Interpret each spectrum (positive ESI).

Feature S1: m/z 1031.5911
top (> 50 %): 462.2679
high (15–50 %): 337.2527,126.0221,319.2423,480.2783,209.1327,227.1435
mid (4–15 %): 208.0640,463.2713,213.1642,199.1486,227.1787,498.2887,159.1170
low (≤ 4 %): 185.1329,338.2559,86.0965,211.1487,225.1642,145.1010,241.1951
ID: The ion is C52H91N2O14S2+. Likely class: Steroids and steroid derivatives. Observed at 4.3 min.
Peak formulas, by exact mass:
126.0221 = C2H8NO3S+
159.1170 = C12H15+
199.1486 = C15H19+
208.0640 = C7H14NO4S+
213.1642 = C16H21+
227.1435 = C16H19O+
227.1787 = C17H23+
462.2679 = C26H40NO4S+
480.2783 = C26H42NO5S+
498.2887 = C26H44NO6S+
Chance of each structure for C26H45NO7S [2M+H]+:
0.30 Taurocholic acid, CC(CCC(=O)NCCS(=O)(=O)O)C1CCC2C3C(O)CC4CC(O)CCC4(C)C3CC(O)C12C
0.70 other

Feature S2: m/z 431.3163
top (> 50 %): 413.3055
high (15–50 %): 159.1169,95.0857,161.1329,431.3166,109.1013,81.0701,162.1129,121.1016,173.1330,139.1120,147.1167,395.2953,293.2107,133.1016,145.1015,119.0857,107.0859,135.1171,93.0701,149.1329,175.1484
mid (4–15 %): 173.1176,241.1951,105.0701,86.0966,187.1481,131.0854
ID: Formula only (level 4): ion C27H43O4+; adduct uncertain. Observed at 4.3 min.
Peak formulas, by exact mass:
81.0701 = C6H9+
93.0701 = C7H9+
95.0857 = C7H11+
105.0701 = C8H9+
107.0859 = C8H11+
109.1013 = C8H13+
119.0857 = C9H11+
121.1016 = C9H13+
131.0854 = C10H11+
133.1016 = C10H13+
135.1171 = C10H15+
139.1120 = C9H15O+
145.1015 = C11H13+
147.1167 = C11H15+
149.1329 = C11H17+
159.1169 = C12H15+
161.1329 = C12H17+
173.1176 = C9H17O3+
173.1330 = C13H17+
175.1484 = C13H19+
187.1481 = C14H19+
241.1951 = C18H25+
293.2107 = C18H29O3+
395.2953 = C27H39O2+
413.3055 = C27H41O3+
431.3166 = C27H43O4+ (precursor)

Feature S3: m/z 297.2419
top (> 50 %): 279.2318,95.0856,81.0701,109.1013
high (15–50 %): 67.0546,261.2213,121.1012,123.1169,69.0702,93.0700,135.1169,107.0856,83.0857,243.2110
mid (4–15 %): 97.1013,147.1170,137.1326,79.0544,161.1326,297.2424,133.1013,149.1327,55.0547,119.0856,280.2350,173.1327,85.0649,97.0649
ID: The ion is C18H33O3+. Observed at 4.3 min.
Peak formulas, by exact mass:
55.0547 = C4H7+
67.0546 = C5H7+
69.0702 = C5H9+
79.0544 = C6H7+
81.0701 = C6H9+
83.0857 = C6H11+
85.0649 = C5H9O+
93.0700 = C7H9+
95.0856 = C7H11+
97.0649 = C6H9O+
97.1013 = C7H13+
107.0856 = C8H11+
109.1013 = C8H13+
119.0856 = C9H11+
121.1012 = C9H13+
123.1169 = C9H15+
133.1013 = C10H13+
135.1169 = C10H15+
137.1326 = C10H17+
147.1170 = C11H15+
149.1327 = C11H17+
161.1326 = C12H17+
243.2110 = C18H27+
261.2213 = C18H29O+
279.2318 = C18H31O2+
297.2424 = C18H33O3+ (precursor)

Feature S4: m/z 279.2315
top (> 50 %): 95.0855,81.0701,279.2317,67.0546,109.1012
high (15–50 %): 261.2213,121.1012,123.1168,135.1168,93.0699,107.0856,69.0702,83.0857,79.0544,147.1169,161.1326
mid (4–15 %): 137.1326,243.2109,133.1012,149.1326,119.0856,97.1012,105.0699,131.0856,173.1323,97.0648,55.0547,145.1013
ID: The ion is C18H31O2+. Likely class: Fatty Acyls. Observed at 4.3 min.
Peak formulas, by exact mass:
55.0547 = C4H7+
67.0546 = C5H7+
69.0702 = C5H9+
79.0544 = C6H7+
81.0701 = C6H9+
83.0857 = C6H11+
93.0699 = C7H9+
95.0855 = C7H11+
97.0648 = C6H9O+
97.1012 = C7H13+
105.0699 = C8H9+
107.0856 = C8H11+
109.1012 = C8H13+
119.0856 = C9H11+
121.1012 = C9H13+
123.1168 = C9H15+
131.0856 = C10H11+
133.1012 = C10H13+
135.1168 = C10H15+
137.1326 = C10H17+
145.1013 = C11H13+
147.1169 = C11H15+
149.1326 = C11H17+
161.1326 = C12H17+
243.2109 = C18H27+
261.2213 = C18H29O+
279.2317 = C18H31O2+ (precursor)

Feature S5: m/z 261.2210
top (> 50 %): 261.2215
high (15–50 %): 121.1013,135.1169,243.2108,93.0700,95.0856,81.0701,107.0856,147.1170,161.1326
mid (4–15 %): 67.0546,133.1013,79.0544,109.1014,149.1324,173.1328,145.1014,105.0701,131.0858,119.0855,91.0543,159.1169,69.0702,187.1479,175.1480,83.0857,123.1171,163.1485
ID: The ion is C18H29O+. Observed at 4.3 min.
Peak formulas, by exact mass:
67.0546 = C5H7+
69.0702 = C5H9+
79.0544 = C6H7+
81.0701 = C6H9+
83.0857 = C6H11+
91.0543 = C7H7+
93.0700 = C7H9+
95.0856 = C7H11+
105.0701 = C8H9+
107.0856 = C8H11+
109.1014 = C8H13+
119.0855 = C9H11+
121.1013 = C9H13+
123.1171 = C9H15+
131.0858 = C10H11+
133.1013 = C10H13+
135.1169 = C10H15+
145.1014 = C11H13+
147.1170 = C11H15+
149.1324 = C11H17+
159.1169 = C12H15+
161.1326 = C12H17+
163.1485 = C12H19+
173.1328 = C13H17+
175.1480 = C13H19+
187.1479 = C14H19+
243.2108 = C18H27+
261.2215 = C18H29O+ (precursor)

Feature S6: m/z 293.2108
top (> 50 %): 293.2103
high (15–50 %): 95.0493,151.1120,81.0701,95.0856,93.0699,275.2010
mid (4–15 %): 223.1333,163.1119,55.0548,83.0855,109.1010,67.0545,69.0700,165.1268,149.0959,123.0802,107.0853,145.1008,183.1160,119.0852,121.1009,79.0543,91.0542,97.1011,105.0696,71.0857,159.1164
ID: The ion is C18H29O3+. May be an in-source fragment of S2. Observed at 4.3 min.
Peak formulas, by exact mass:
55.0548 = C4H7+
67.0545 = C5H7+
69.0700 = C5H9+
71.0857 = C5H11+
79.0543 = C6H7+
81.0701 = C6H9+
83.0855 = C6H11+
91.0542 = C7H7+
93.0699 = C7H9+
95.0493 = C6H7O+
95.0856 = C7H11+
97.1011 = C7H13+
105.0696 = C8H9+
107.0853 = C8H11+
109.1010 = C8H13+
119.0852 = C9H11+
121.1009 = C9H13+
123.0802 = C8H11O+
145.1008 = C11H13+
149.0959 = C10H13O+
151.1120 = C10H15O+
159.1164 = C12H15+
163.1119 = C11H15O+
165.1268 = C11H17O+
223.1333 = C13H19O3+
275.2010 = C18H27O2+
293.2103 = C18H29O3+ (precursor)

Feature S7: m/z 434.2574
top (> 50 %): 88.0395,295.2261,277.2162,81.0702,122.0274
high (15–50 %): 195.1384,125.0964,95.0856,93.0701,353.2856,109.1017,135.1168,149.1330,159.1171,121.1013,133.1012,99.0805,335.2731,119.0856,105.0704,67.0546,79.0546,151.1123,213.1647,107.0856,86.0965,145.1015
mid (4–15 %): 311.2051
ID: Tentative composition C21H40NO6S+. Another ion of the same compound would help confirm this. Observed at 4.4 min.
Peak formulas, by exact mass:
67.0546 = C5H7+
79.0546 = C6H7+
81.0702 = C6H9+
86.0965 = C5H12N+
88.0395 = C3H6NO2+
93.0701 = C7H9+
95.0856 = C7H11+
99.0805 = C6H11O+
105.0704 = C8H9+
107.0856 = C8H11+
109.1017 = C8H13+
119.0856 = C9H11+
121.1013 = C9H13+
122.0274 = C3H8NO2S+
125.0964 = C8H13O+
133.1012 = C10H13+
135.1168 = C10H15+
145.1015 = C11H13+
149.1330 = C11H17+
151.1123 = C10H15O+
159.1171 = C12H15+
195.1384 = C12H19O2+
213.1647 = C16H21+
277.2162 = C18H29O2+
295.2261 = C18H31O3+
311.2051 = C18H31O2S+

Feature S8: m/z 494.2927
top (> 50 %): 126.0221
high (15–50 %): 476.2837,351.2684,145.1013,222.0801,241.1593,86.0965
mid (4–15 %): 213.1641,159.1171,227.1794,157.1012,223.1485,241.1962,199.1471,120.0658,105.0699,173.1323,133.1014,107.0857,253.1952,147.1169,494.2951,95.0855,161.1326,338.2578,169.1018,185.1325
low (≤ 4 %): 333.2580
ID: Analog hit: Taurocholic acid | CC(CCC(O)=NCCS(=O)(=O)O)C1CCC2C3C(O)CC4CC(O)CCC4(C)C3CC(O)C12C | [M+H-2H2O]+ | delta +14.0157 | +CH2. That gives C27H44NO5S+. Reads as one more CH2 (methylated form or homolog). The formula is firmer than the structure. Observed at 4.4 min.
Peak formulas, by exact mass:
95.0855 = C7H11+
105.0699 = C8H9+
107.0857 = C8H11+
126.0221 = C2H8NO3S+
133.1014 = C10H13+
145.1013 = C11H13+
147.1169 = C11H15+
157.1012 = C12H13+
159.1171 = C12H15+
161.1326 = C12H17+
169.1018 = C13H13+
173.1323 = C13H17+
185.1325 = C14H17+
213.1641 = C16H21+
222.0801 = C8H16NO4S+
223.1485 = C17H19+
227.1794 = C17H23+
241.1593 = C17H21O+
241.1962 = C18H25+
333.2580 = C25H33+
351.2684 = C25H35O+
476.2837 = C27H42NO4S+
494.2951 = C27H44NO5S+ (precursor)

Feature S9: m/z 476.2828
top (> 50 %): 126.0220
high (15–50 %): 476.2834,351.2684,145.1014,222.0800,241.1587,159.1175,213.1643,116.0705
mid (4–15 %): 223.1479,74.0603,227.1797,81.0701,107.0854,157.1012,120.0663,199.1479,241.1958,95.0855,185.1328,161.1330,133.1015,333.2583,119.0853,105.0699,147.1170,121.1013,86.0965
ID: Level 3: related to the [M+H-2H2O]+ ion of (((7a,12b)-7,12-dihydroxy-24-oxocholan-24-yl)amino)ethanesulfonic acid, CC(CCC(=O)NCCS(=O)(=O)O)C1CCC2C3C(O)CC4CCCCC4(C)C3CC(O)C12C, with +C (+12.0000 Da). That gives C27H42NO4S+. The link is tentative. Co-elutes with S8, which gives this ion as a fragment: possibly formed in the source. Observed at 4.4 min.
Peak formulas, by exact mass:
81.0701 = C6H9+
95.0855 = C7H11+
105.0699 = C8H9+
107.0854 = C8H11+
119.0853 = C9H11+
121.1013 = C9H13+
126.0220 = C2H8NO3S+
133.1015 = C10H13+
145.1014 = C11H13+
147.1170 = C11H15+
157.1012 = C12H13+
159.1175 = C12H15+
161.1330 = C12H17+
185.1328 = C14H17+
199.1479 = C15H19+
213.1643 = C16H21+
223.1479 = C17H19+
227.1797 = C17H23+
241.1587 = C17H21O+
241.1958 = C18H25+
333.2583 = C25H33+
351.2684 = C25H35O+
476.2834 = C27H42NO4S+ (precursor)

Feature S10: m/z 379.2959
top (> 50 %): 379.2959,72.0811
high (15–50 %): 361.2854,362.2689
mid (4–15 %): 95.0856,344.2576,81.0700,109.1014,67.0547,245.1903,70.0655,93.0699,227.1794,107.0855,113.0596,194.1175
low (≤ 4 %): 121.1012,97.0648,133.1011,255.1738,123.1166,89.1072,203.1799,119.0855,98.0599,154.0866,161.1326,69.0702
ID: The ion is C22H39N2O3+. Observed at 4.4 min.
Peak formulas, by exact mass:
67.0547 = C5H7+
70.0655 = C4H8N+
72.0811 = C4H10N+
81.0700 = C6H9+
93.0699 = C7H9+
95.0856 = C7H11+
97.0648 = C6H9O+
107.0855 = C8H11+
109.1014 = C8H13+
113.0596 = C6H9O2+
121.1012 = C9H13+
123.1166 = C9H15+
133.1011 = C10H13+
194.1175 = C11H16NO2+
245.1903 = C17H25O+
344.2576 = C22H34NO2+
361.2854 = C22H37N2O2+
362.2689 = C22H36NO3+
379.2959 = C22H39N2O3+ (precursor)

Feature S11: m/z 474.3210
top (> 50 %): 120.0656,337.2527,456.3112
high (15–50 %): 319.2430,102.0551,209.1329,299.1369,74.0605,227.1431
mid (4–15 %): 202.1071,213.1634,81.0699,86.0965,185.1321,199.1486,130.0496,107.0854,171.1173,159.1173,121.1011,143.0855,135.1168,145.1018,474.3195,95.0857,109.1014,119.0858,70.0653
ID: The ion is C28H44NO5+. Likely class: Steroids and steroid derivatives. Observed at 4.4 min.
Peak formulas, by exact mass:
70.0653 = C4H8N+
74.0605 = C3H8NO+
81.0699 = C6H9+
86.0965 = C5H12N+
95.0857 = C7H11+
102.0551 = C4H8NO2+
107.0854 = C8H11+
109.1014 = C8H13+
119.0858 = C9H11+
120.0656 = C4H10NO3+
121.1011 = C9H13+
130.0496 = C5H8NO3+
135.1168 = C10H15+
143.0855 = C11H11+
145.1018 = C11H13+
159.1173 = C12H15+
171.1173 = C13H15+
185.1321 = C14H17+
199.1486 = C15H19+
202.1071 = C9H16NO4+
209.1329 = C16H17+
213.1634 = C16H21+
227.1431 = C16H19O+
337.2527 = C24H33O+
456.3112 = C28H42NO4+
474.3195 = C28H44NO5+ (precursor)

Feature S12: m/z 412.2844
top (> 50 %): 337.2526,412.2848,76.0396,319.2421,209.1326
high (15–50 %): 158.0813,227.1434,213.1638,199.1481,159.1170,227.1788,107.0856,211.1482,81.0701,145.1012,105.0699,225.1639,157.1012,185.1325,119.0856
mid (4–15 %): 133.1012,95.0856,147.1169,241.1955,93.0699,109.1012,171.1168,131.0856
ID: The ion is C26H38NO3+. Likely class: Steroids and steroid derivatives. Observed at 4.5 min.
Peak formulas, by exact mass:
76.0396 = C2H6NO2+
81.0701 = C6H9+
93.0699 = C7H9+
95.0856 = C7H11+
105.0699 = C8H9+
107.0856 = C8H11+
109.1012 = C8H13+
119.0856 = C9H11+
131.0856 = C10H11+
133.1012 = C10H13+
145.1012 = C11H13+
147.1169 = C11H15+
157.1012 = C12H13+
158.0813 = C7H12NO3+
159.1170 = C12H15+
171.1168 = C13H15+
185.1325 = C14H17+
199.1481 = C15H19+
209.1326 = C16H17+
211.1482 = C16H19+
213.1638 = C16H21+
225.1639 = C17H21+
227.1434 = C16H19O+
227.1788 = C17H23+
241.1955 = C18H25+
319.2421 = C24H31+
337.2526 = C24H33O+
412.2848 = C26H38NO3+ (precursor)

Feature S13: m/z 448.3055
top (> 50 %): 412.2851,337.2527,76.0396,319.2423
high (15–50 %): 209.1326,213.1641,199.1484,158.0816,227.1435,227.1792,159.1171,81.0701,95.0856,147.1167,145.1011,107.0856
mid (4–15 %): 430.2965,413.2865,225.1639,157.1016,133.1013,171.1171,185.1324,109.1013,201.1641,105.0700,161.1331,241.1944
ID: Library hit: glycocholic acid; C26H43NO6; [M+H-H2O]+; CC(CCC(=O)NCC(=O)O)C1CCC2C3C(O)CC4CC(O)CCC4(C)C3CC(O)C12C. Belongs to Lipids and lipid-like molecules > Steroids and steroid derivatives. Observed at 4.5 min.
Peak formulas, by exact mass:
76.0396 = C2H6NO2+
81.0701 = C6H9+
95.0856 = C7H11+
105.0700 = C8H9+
107.0856 = C8H11+
109.1013 = C8H13+
133.1013 = C10H13+
145.1011 = C11H13+
147.1167 = C11H15+
157.1016 = C12H13+
158.0816 = C7H12NO3+
159.1171 = C12H15+
161.1331 = C12H17+
171.1171 = C13H15+
185.1324 = C14H17+
199.1484 = C15H19+
201.1641 = C15H21+
209.1326 = C16H17+
213.1641 = C16H21+
225.1639 = C17H21+
227.1435 = C16H19O+
227.1792 = C17H23+
241.1944 = C18H25+
319.2423 = C24H31+
337.2527 = C24H33O+
412.2851 = C26H38NO3+
430.2965 = C26H40NO4+

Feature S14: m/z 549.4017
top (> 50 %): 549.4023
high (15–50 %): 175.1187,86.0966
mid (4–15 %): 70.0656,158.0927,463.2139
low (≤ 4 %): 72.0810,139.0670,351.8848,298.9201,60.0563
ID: Ion C30H53N4O5+, likely [M+H]+ of C30H52N4O5; structure open. Likely class: Steroids and steroid derivatives. Observed at 4.5 min.
Peak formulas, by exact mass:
70.0656 = C4H8N+
72.0810 = C4H10N+
86.0966 = C5H12N+
158.0927 = C6H12N3O2+
175.1187 = C6H15N4O2+
549.4023 = C30H53N4O5+ (precursor)

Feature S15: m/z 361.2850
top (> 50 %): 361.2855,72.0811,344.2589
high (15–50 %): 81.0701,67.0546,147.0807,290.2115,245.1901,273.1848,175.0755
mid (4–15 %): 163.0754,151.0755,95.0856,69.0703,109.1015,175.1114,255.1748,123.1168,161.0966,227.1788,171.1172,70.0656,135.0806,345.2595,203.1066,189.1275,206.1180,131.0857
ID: The ion is C22H37N2O2+. Observed at 4.5 min.
Peak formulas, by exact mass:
67.0546 = C5H7+
69.0703 = C5H9+
70.0656 = C4H8N+
72.0811 = C4H10N+
81.0701 = C6H9+
95.0856 = C7H11+
109.1015 = C8H13+
123.1168 = C9H15+
131.0857 = C10H11+
135.0806 = C9H11O+
147.0807 = C10H11O+
151.0755 = C9H11O2+
161.0966 = C11H13O+
163.0754 = C10H11O2+
171.1172 = C13H15+
175.0755 = C11H11O2+
175.1114 = C12H15O+
189.1275 = C13H17O+
203.1066 = C13H15O2+
206.1180 = C12H16NO2+
227.1788 = C17H23+
245.1901 = C17H25O+
273.1848 = C18H25O2+
290.2115 = C18H28NO2+
344.2589 = C22H34NO2+
361.2855 = C22H37N2O2+ (precursor)

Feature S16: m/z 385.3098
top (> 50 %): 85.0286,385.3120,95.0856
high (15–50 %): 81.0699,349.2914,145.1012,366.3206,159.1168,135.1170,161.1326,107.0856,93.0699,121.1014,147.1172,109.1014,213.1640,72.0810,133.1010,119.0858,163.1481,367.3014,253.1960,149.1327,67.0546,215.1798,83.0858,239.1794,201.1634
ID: The ion is C26H41O2+. Observed at 4.5 min.
Peak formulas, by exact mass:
67.0546 = C5H7+
81.0699 = C6H9+
83.0858 = C6H11+
85.0286 = C4H5O2+
93.0699 = C7H9+
95.0856 = C7H11+
107.0856 = C8H11+
109.1014 = C8H13+
119.0858 = C9H11+
121.1014 = C9H13+
133.1010 = C10H13+
135.1170 = C10H15+
145.1012 = C11H13+
147.1172 = C11H15+
149.1327 = C11H17+
159.1168 = C12H15+
161.1326 = C12H17+
163.1481 = C12H19+
201.1634 = C15H21+
213.1640 = C16H21+
215.1798 = C16H23+
239.1794 = C18H23+
253.1960 = C19H25+
385.3120 = C26H41O2+ (precursor)

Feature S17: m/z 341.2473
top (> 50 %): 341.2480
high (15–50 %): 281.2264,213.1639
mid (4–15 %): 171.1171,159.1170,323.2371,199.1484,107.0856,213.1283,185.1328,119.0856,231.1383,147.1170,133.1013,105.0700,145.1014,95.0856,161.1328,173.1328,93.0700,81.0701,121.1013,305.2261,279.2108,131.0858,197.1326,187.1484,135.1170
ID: The ion is C23H33O2+. Likely class: Steroids and steroid derivatives. Observed at 4.5 min.
Peak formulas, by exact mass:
81.0701 = C6H9+
93.0700 = C7H9+
95.0856 = C7H11+
105.0700 = C8H9+
107.0856 = C8H11+
119.0856 = C9H11+
121.1013 = C9H13+
131.0858 = C10H11+
133.1013 = C10H13+
135.1170 = C10H15+
145.1014 = C11H13+
147.1170 = C11H15+
159.1170 = C12H15+
161.1328 = C12H17+
171.1171 = C13H15+
173.1328 = C13H17+
185.1328 = C14H17+
187.1484 = C14H19+
197.1326 = C15H17+
199.1484 = C15H19+
213.1283 = C15H17O+
213.1639 = C16H21+
231.1383 = C15H19O2+
279.2108 = C21H27+
281.2264 = C21H29+
305.2261 = C23H29+
323.2371 = C23H31O+
341.2480 = C23H33O2+ (precursor)

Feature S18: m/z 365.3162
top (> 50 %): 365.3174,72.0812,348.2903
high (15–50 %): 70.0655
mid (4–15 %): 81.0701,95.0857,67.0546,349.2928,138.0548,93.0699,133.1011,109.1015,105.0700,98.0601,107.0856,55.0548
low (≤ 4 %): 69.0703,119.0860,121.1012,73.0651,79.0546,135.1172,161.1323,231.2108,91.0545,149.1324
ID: The ion is C22H41N2O2+. Observed at 4.6 min.
Peak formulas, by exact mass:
55.0548 = C4H7+
67.0546 = C5H7+
69.0703 = C5H9+
70.0655 = C4H8N+
72.0812 = C4H10N+
81.0701 = C6H9+
93.0699 = C7H9+
95.0857 = C7H11+
98.0601 = C5H8NO+
105.0700 = C8H9+
107.0856 = C8H11+
109.1015 = C8H13+
119.0860 = C9H11+
133.1011 = C10H13+
138.0548 = C7H8NO2+
348.2903 = C22H38NO2+
365.3174 = C22H41N2O2+ (precursor)

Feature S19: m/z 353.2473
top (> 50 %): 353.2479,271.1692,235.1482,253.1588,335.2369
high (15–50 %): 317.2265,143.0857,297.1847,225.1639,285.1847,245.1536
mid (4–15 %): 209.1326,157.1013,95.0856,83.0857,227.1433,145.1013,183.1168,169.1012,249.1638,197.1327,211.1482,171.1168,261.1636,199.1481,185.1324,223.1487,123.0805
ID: The ion is C24H33O2+. Likely class: Steroids and steroid derivatives. Observed at 4.6 min.
Peak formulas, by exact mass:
83.0857 = C6H11+
95.0856 = C7H11+
123.0805 = C8H11O+
143.0857 = C11H11+
145.1013 = C11H13+
157.1013 = C12H13+
169.1012 = C13H13+
171.1168 = C13H15+
183.1168 = C14H15+
185.1324 = C14H17+
197.1327 = C15H17+
199.1481 = C15H19+
209.1326 = C16H17+
211.1482 = C16H19+
223.1487 = C17H19+
225.1639 = C17H21+
227.1433 = C16H19O+
235.1482 = C18H19+
245.1536 = C16H21O2+
249.1638 = C19H21+
253.1588 = C18H21O+
271.1692 = C18H23O2+
285.1847 = C19H25O2+
297.1847 = C20H25O2+
317.2265 = C24H29+
335.2369 = C24H31O+
353.2479 = C24H33O2+ (precursor)

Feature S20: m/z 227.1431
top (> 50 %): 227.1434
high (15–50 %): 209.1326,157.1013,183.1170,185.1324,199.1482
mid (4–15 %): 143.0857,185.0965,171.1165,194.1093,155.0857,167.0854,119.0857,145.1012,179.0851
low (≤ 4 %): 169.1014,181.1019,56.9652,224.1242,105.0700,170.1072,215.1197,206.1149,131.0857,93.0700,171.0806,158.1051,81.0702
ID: The ion is C16H19O+. Observed at 4.6 min.
Peak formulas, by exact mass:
81.0702 = C6H9+
93.0700 = C7H9+
105.0700 = C8H9+
119.0857 = C9H11+
131.0857 = C10H11+
143.0857 = C11H11+
145.1012 = C11H13+
155.0857 = C12H11+
157.1013 = C12H13+
167.0854 = C13H11+
169.1014 = C13H13+
171.0806 = C12H11O+
171.1165 = C13H15+
179.0851 = C14H11+
181.1019 = C14H13+
183.1170 = C14H15+
185.0965 = C13H13O+
185.1324 = C14H17+
194.1093 = C15H14+•
199.1482 = C15H19+
209.1326 = C16H17+
227.1434 = C16H19O+ (precursor)

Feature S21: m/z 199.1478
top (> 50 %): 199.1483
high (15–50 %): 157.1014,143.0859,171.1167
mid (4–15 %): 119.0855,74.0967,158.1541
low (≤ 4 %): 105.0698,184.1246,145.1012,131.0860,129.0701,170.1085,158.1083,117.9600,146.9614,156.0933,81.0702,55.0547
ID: The ion is C15H19+. Observed at 4.6 min.
Peak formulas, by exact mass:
105.0698 = C8H9+
119.0855 = C9H11+
143.0859 = C11H11+
145.1012 = C11H13+
157.1014 = C12H13+
171.1167 = C13H15+
199.1483 = C15H19+ (precursor)

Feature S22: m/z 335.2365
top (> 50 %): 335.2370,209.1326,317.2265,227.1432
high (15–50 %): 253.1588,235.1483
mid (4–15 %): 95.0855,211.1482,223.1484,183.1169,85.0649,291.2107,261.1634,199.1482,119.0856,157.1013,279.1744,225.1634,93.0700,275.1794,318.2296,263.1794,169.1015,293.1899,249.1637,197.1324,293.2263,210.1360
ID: Tentative composition C24H31O+. Observed at 4.6 min.
Peak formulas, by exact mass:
85.0649 = C5H9O+
93.0700 = C7H9+
95.0855 = C7H11+
119.0856 = C9H11+
157.1013 = C12H13+
169.1015 = C13H13+
183.1169 = C14H15+
197.1324 = C15H17+
199.1482 = C15H19+
209.1326 = C16H17+
211.1482 = C16H19+
223.1484 = C17H19+
225.1634 = C17H21+
227.1432 = C16H19O+
235.1483 = C18H19+
249.1637 = C19H21+
253.1588 = C18H21O+
261.1634 = C20H21+
263.1794 = C20H23+
275.1794 = C21H23+
279.1744 = C20H23O+
291.2107 = C22H27+
293.1899 = C21H25O+
293.2263 = C22H29+
317.2265 = C24H29+
335.2370 = C24H31O+ (precursor)

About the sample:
Sample origin: Mus musculus
Acquired on: Q Exactive
Preparation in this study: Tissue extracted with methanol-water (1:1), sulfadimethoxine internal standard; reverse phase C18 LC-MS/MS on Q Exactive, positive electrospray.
Run details: extract: methanol-water (1:1); method: reverse phase C18, positive ESI, Q Exactive; material: jejunum
Study: ABX 3D Mouse Plates 1-16
Accession: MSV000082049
